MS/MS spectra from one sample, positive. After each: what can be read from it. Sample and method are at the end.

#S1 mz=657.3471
71.0498 (53%) C4H7O+ / 85.0289 (100%) C4H5O2+ / 123.0441 (31%) C7H7O2+ / 129.0547 (38%) C6H9O3+ / 163.0754 (13%) C10H11O2+ / 315.1967 (14%) C20H27O3+ / 331.2271 (55%) C21H31O3+ / 349.2365 (27%) C21H33O4+ / 373.2369 (12%) C23H33O4+ / 657.3455 (19%) C33H53O13+ (precursor)
Annotation?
C33H53O13+; most likely C33H52O13 as [M+H]+. No structure assigned. (p = 0.97). Eluted at 305 s.

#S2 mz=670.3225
70.0658 (37%) C4H8N+ / 120.0810 (43%) C8H10N+ / 195.1364 (44%) C10H17N3O+• / 196.1442 (100%) C10H18N3O+ / 446.2060 (17%) C26H28N3O4+ / 457.1746 (14%) C27H25N2O5+ / 505.2420 (26%) C28H33N4O5+ (C9H11NO2 lost) / 571.2540 (64%) C32H35N4O6+ (C5H9NO lost) / 652.3100 (42%) C37H42N5O6+ (H2O lost) / 670.3204 (39%) C37H44N5O7+ (precursor)
Best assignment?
C37H44N5O7+; most likely C37H43N5O7 as [M+H]+. No structure assigned. Likely class: Carboxylic acids and derivatives. (p = 0.92). Eluted at 305 s.

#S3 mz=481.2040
233.1508 (7%) C13H22NaO2+ / 271.0421 (3%) C9H12NaO8+ / 377.1943 (2%) / 395.2036 (13%) C19H32NaO7+ (C3H2O3 lost) / 419.2032 (4%) C21H32NaO7+ (CH2O3 lost) / 437.2141 (47%) C21H34NaO8+ (CO2 lost) / 481.2038 (100%) C22H34NaO10+ (precursor)
What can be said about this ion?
C22H34NaO10+; most likely C22H34O10 as [M+Na]+. No structure assigned. (p = 0.97). Eluted at 306 s.
Chance of each structure for C22H34O10 [M+Na]+: CC1=CC(=O)CC(C)(C)C1CCC(C)OC1OC(COC(=O)CC(=O)O)C(O)C(O)C1O (35%); other (65%)

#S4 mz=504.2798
109.1012 (20%) C8H13+ / 119.0855 (16%) C9H11+ / 121.1003 (4%) C9H13+ / 133.1003 (4%) C10H13+ / 135.1166 (29%) C10H15+ / 137.0960 (5%) C9H13O+ / 175.1478 (24%) C13H19+ / 193.1586 (58%) C13H21O+ / 211.1689 (100%) C13H23O2+ / 342.3000 (7%) C20H40NO3+ (C4H2O7 lost)
Annotation?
C24H42NO10+; most likely C24H38O10 as [M+NH4]+. No structure assigned. (p = 0.98). Eluted at 306 s.

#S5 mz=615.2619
203.0520 (4%) C6H12NaO6+ / 291.1563 (36%) C15H24NaO4+ / 453.2088 (100%) C21H34NaO9+ (C6H10O5 lost) / 615.2614 (61%) C27H44NaO14+ (precursor)
Identity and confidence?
Composition C27H44NaO14+; not identified further. (p = 0.96). Eluted at 307 s.

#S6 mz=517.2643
85.0288 (26%) C4H5O2+ / 99.0807 (81%) C6H11O+ / 103.0392 (23%) / 127.0389 (62%) C6H7O3+ / 135.1168 (17%) C10H15+ / 145.0494 (40%) C6H9O4+ / 155.1064 (22%) C9H15O2+ / 163.0603 (15%) / 193.1586 (52%) C13H21O+ / 211.1689 (100%) C13H23O2+
Identity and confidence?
Level 3: related to the [M+H-H2O]+ ion of a known compound, CC1CCC2(O1)C(C)(C)CC(OC1OC(COC3OCC(O)(CO)C3O)C(O)C(O)C1O)CC2(C)O, with +C (+12.0000 Da). That gives C25H41O11+. The scaffold is a hypothesis. Eluted at 309 s.

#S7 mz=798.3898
83.0497 (54%) C5H7O+ / 85.0288 (9%) C4H5O2+ / 111.0442 (100%) C6H7O2+ / 127.0386 (8%) C6H7O3+ / 129.0544 (25%) C6H9O3+ / 171.0648 (51%) C8H11O4+ / 231.0859 (24%) C10H15O6+ / 333.9847 (8%) / 380.2422 (25%) C21H34NO5+ / 670.3891 (8%)
Best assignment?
Composition C39H60NO16+; not identified further. (p = 0.98). Eluted at 310 s.

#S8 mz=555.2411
231.1366 (1%) C13H20NaO2+ / 347.0944 (1%) C12H20NaO10+ / 363.0890 (11%) C12H20NaO11+ (C13H20O lost) / 365.1049 (14%) C12H22NaO11+ (C13H18O lost) / 393.2238 (2%) C20H34NaO6+ (C5H6O6 lost) / 411.1664 (3%) C20H27O9+ (C5H13NaO3 lost) / 453.1773 (1%) C22H29O10+ (C3H11NaO2 lost) / 485.1954 (1%) / 493.2373 (1%) / 555.2392 (100%) C25H40NaO12+ (precursor)
Best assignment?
C25H40NaO12+; most likely C25H40O12 as [M+Na]+. No structure assigned. (p = 0.95). Eluted at 311 s.

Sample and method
Species: Tilia americana
Mass spectrometer: Orbitrap Fusion
Material: leaf
Setting: botanical garden, adult live plants
Title: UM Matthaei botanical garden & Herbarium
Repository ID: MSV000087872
